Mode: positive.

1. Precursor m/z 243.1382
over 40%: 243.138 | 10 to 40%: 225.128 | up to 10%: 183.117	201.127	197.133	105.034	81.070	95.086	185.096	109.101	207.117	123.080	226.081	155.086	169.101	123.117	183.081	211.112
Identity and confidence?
Ion formula C16H19O2+; adduct and structure open. RT = 9.8 min.
Annotated peaks: m/z 243.138 C16H19O2+ precursor; m/z 225.128 C16H17O+ (loss of H2O); m/z 211.112 C15H15O+ (loss of CH4O); m/z 207.117 C16H15+ (loss of 2 H2O); m/z 201.127 C14H17O+ (loss of C2H2O); m/z 197.133 C15H17+ (loss of CH2O2); m/z 185.096 C13H13O+ (loss of C3H6O); m/z 183.117 C14H15+ (loss of C2H4O2); m/z 183.081 C13H11O+ (loss of C3H8O); m/z 169.101 C13H13+ (loss of C3H6O2); m/z 155.086 C12H11+ (loss of C4H8O2); m/z 123.117 C9H15+; m/z 123.080 C8H11O+; m/z 109.101 C8H13+; m/z 105.034 C7H5O+; m/z 95.086 C7H11+; m/z 81.070 C6H9+

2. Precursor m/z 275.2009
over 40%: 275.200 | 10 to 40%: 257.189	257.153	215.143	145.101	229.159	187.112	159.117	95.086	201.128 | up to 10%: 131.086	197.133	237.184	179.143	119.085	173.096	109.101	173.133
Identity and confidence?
Ion formula C18H27O2+; adduct and structure open. RT = 9.9 min.
Annotated peaks: m/z 275.200 C18H27O2+ precursor; m/z 257.189 C18H25O+ (loss of H2O); m/z 237.184 C15H25O2+ (loss of C3H2); m/z 229.159 C16H21O+ (loss of C2H6O); m/z 215.143 C15H19O+ (loss of C3H8O); m/z 201.128 C14H17O+ (loss of C4H10O); m/z 197.133 C15H17+ (loss of C3H10O2); m/z 187.112 C13H15O+ (loss of C5H12O); m/z 179.143 C12H19O+ (loss of C6H8O); m/z 173.133 C13H17+; m/z 173.096 C12H13O+; m/z 159.117 C12H15+; m/z 145.101 C11H13+; m/z 131.086 C10H11+; m/z 119.085 C9H11+; m/z 109.101 C8H13+; m/z 95.086 C7H11+

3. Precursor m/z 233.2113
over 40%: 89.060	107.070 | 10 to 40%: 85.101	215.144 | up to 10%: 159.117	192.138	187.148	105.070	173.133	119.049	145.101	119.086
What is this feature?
C13H29O3+; most likely C13H28O3 as [M+H]+. No structure assigned. RT = 10.1 min.
Annotated peaks: m/z 107.070 C4H11O3+; m/z 85.101 C6H13+

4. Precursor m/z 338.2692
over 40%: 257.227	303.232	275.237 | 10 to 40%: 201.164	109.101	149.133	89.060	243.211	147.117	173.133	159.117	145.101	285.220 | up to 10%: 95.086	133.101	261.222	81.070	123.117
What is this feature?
C20H36NO3+; most likely C20H32O3 as [M+NH4]+. No structure assigned. RT = 10.2 min.
Annotated peaks: m/z 303.232 C20H31O2+ (loss of H2O + NH3); m/z 275.237 C19H31O+ (loss of CH5NO2); m/z 261.222 C18H29O+ (loss of C2H7NO2); m/z 257.227 C19H29+ (loss of CH7NO3); m/z 243.211 C18H27+ (loss of C2H9NO3); m/z 173.133 C13H17+; m/z 159.117 C12H15+; m/z 149.133 C11H17+; m/z 147.117 C11H15+; m/z 145.101 C11H13+; m/z 133.101 C10H13+; m/z 123.117 C9H15+; m/z 109.101 C8H13+; m/z 95.086 C7H11+; m/z 81.070 C6H9+

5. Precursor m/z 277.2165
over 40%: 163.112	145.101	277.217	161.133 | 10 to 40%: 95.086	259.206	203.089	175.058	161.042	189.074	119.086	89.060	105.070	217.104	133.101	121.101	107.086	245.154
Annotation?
Ion formula C18H29O2+; adduct and structure open. RT = 10.3 min.
Annotated peaks: m/z 277.217 C18H29O2+ precursor; m/z 259.206 C18H27O+ (loss of H2O); m/z 163.112 C11H15O+; m/z 161.133 C12H17+; m/z 145.101 C11H13+; m/z 133.101 C10H13+; m/z 121.101 C9H13+; m/z 119.086 C9H11+; m/z 107.086 C8H11+; m/z 105.070 C8H9+; m/z 95.086 C7H11+

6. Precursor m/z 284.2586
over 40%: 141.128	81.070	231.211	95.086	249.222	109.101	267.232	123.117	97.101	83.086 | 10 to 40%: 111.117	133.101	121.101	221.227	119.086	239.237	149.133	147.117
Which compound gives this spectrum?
Ion formula C17H34NO2+; adduct and structure open. RT = 10.3 min.
Annotated peaks: m/z 267.232 C17H31O2+ (loss of NH3); m/z 249.222 C17H29O+ (loss of H2O + NH3); m/z 239.237 C16H31O+ (loss of CH3NO); m/z 231.211 C17H27+ (loss of 2 H2O + NH3); m/z 221.227 C16H29+ (loss of CH5NO2); m/z 149.133 C11H17+; m/z 147.117 C11H15+; m/z 141.128 C9H17O+; m/z 133.101 C10H13+; m/z 123.117 C9H15+; m/z 121.101 C9H13+; m/z 119.086 C9H11+; m/z 111.117 C8H15+; m/z 109.101 C8H13+; m/z 97.101 C7H13+; m/z 95.086 C7H11+; m/z 83.086 C6H11+; m/z 81.070 C6H9+

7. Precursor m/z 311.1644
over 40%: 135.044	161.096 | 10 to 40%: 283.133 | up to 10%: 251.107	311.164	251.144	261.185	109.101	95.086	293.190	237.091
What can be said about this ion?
Ion formula C20H23O3+; adduct and structure open. Likely class: Linear 1,3-diarylpropanoids. RT = 10.4 min.
Annotated peaks: m/z 311.164 C20H23O3+ precursor; m/z 283.133 C18H19O3+ (loss of C2H4); m/z 251.144 C18H19O+ (loss of C2H4O2); m/z 251.107 C17H15O2+ (loss of C3H8O); m/z 237.091 C16H13O2+ (loss of C4H10O); m/z 161.096 C11H13O+; m/z 135.044 C8H7O2+; m/z 109.101 C8H13+; m/z 95.086 C7H11+

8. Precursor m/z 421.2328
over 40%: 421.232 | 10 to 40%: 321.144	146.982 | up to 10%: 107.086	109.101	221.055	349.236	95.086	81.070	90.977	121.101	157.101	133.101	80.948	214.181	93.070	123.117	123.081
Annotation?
Best structure, with high confidence: Tri(butoxyethyl)phosphate, CCCCOCCOP(=O)(OCCOCCCC)OCCOCCCC (C18H39O7P, [M+Na]+). RT = 10.5 min.
Annotated peaks: m/z 421.232 C18H39NaO7P+ precursor; m/z 321.144 C12H27NaO6P+; m/z 221.055 C6H15NaO5P+; m/z 157.101 C12H13+; m/z 146.982 C2H5NaO4P+; m/z 133.101 C10H13+; m/z 123.117 C9H15+; m/z 123.081 C8H11O+; m/z 121.101 C9H13+; m/z 109.101 C8H13+; m/z 107.086 C8H11+; m/z 95.086 C7H11+; m/z 93.070 C7H9+; m/z 81.070 C6H9+
Candidates for C18H39O7P [M+Na]+, with the chance of each: Tri(butoxyethyl)phosphate, CCCCOCCOP(=O)(OCCOCCCC)OCCOCCCC 100%; not listed 0%

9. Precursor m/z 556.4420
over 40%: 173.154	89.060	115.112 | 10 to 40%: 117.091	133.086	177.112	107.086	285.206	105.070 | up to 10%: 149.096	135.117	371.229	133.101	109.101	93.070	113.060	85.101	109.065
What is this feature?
C28H62NO9+; most likely C28H58O9 as [M+NH4]+. No structure assigned. RT = 10.7 min.
Annotated peaks: m/z 371.229 C16H35O9+; m/z 285.206 C16H29O4+; m/z 177.112 C8H17O4+; m/z 173.154 C10H21O2+; m/z 149.096 C10H13O+; m/z 135.117 C10H15+; m/z 133.101 C10H13+; m/z 133.086 C6H13O3+; m/z 117.091 C6H13O2+; m/z 115.112 C7H15O+; m/z 113.060 C6H9O2+; m/z 109.101 C8H13+; m/z 109.065 C7H9O+; m/z 107.086 C8H11+; m/z 105.070 C8H9+; m/z 93.070 C7H9+; m/z 89.060 C4H9O2+; m/z 85.101 C6H13+

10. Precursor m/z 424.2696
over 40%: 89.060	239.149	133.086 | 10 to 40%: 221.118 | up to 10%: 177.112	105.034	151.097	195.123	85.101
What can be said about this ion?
Ion formula C23H38NO6+; adduct and structure open. RT = 10.9 min.
Annotated peaks: m/z 239.149 C10H23O6+; m/z 221.118 C13H17O3+; m/z 195.123 C8H19O5+; m/z 151.097 C6H15O4+; m/z 105.034 C7H5O+; m/z 85.101 C6H13+

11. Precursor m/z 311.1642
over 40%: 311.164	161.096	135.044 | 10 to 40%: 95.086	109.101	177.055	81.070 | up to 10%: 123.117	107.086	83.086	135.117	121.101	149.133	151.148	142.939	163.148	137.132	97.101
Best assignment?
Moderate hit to Avobenzone, COc1ccc(C(=O)CC(=O)c2ccc(C(C)(C)C)cc2)cc1; C20H22O3 as [M+H]+. The formula is firmer than the structure. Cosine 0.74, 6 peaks. RT = 11.1 min.
Annotated peaks: m/z 311.164 C20H23O3+ precursor; m/z 177.055 C10H9O3+; m/z 161.096 C11H13O+; m/z 149.133 C11H17+; m/z 137.132 C10H17+; m/z 135.117 C10H15+; m/z 135.044 C8H7O2+; m/z 123.117 C9H15+; m/z 121.101 C9H13+; m/z 109.101 C8H13+; m/z 97.101 C7H13+; m/z 95.086 C7H11+

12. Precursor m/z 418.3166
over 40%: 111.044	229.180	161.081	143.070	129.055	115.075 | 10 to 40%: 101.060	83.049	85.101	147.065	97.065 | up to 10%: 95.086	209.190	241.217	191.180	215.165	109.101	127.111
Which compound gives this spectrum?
C22H44NO6+; most likely C22H40O6 as [M+NH4]+. No structure assigned. RT = 11.1 min.
Annotated peaks: m/z 241.217 C15H29O2+; m/z 229.180 C13H25O3+; m/z 215.165 C12H23O3+; m/z 209.190 C14H25O+; m/z 191.180 C14H23+; m/z 161.081 C7H13O4+; m/z 147.065 C6H11O4+; m/z 143.070 C7H11O3+; m/z 129.055 C6H9O3+; m/z 127.111 C8H15O+; m/z 115.075 C6H11O2+; m/z 111.044 C6H7O2+; m/z 109.101 C8H13+; m/z 101.060 C5H9O2+; m/z 97.065 C6H9O+; m/z 95.086 C7H11+; m/z 85.101 C6H13+; m/z 83.049 C5H7O+

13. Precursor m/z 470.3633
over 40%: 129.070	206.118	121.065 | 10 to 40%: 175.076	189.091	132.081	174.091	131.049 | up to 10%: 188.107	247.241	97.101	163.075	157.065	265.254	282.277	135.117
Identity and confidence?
Tentative composition C30H48NO3+. RT = 11.8 min.
Annotated peaks: m/z 247.241 C18H31+; m/z 206.118 C12H16NO2+; m/z 189.091 C12H13O2+; m/z 188.107 C12H14NO+; m/z 175.076 C11H11O2+; m/z 174.091 C11H12NO+; m/z 163.075 C10H11O2+; m/z 157.065 C11H9O+; m/z 135.117 C10H15+; m/z 132.081 C9H10N+; m/z 131.049 C9H7O+; m/z 129.070 C10H9+; m/z 121.065 C8H9O+; m/z 97.101 C7H13+

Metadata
Source given for the study: environmental samples
MS platform: Q Exactive
Setting: coral reef
Material: reef water dissolved organic matter
Study: Moorea2021 Diel PearlJam Recharge
